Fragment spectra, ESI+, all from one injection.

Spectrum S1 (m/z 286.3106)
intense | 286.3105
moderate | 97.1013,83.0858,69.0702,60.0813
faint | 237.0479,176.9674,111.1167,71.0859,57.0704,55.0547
Tentative composition C18H40NO+. It comes off at 344 s.

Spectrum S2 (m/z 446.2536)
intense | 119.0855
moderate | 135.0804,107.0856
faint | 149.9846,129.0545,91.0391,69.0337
Ion formula C25H36NO6+; adduct and structure open. It comes off at 335 s.

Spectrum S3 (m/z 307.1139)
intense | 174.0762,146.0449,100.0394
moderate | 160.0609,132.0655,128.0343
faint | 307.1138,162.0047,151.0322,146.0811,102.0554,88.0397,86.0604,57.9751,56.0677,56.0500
Likely formula C11H18N2O8 ([M+H]+, ion C11H19N2O8+). It comes off at 22 s.
Possible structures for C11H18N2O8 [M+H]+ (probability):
  O=C(O)CN(CCCN(CC(=O)O)CC(=O)O)CC(=O)O: 0.30
  2-[3-(1,2-dicarboxyethylamino)propylamino]butanedioic acid, O=C(O)CC(NCCCNC(CC(=O)O)C(=O)O)C(=O)O: 0.11
  CC(CN(CC(=O)O)CC(=O)O)N(CC(=O)O)CC(=O)O: 0.04
  none of these: 0.55

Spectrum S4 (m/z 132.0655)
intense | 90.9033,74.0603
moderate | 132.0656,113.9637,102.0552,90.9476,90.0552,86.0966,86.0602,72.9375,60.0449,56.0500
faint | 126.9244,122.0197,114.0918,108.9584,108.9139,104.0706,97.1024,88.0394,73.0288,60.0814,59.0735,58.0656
Ion formula C5H10NO3+; adduct and structure open. It comes off at 16 s.

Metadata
Source given for the study: environmental samples
Instrument: Q Exactive
Study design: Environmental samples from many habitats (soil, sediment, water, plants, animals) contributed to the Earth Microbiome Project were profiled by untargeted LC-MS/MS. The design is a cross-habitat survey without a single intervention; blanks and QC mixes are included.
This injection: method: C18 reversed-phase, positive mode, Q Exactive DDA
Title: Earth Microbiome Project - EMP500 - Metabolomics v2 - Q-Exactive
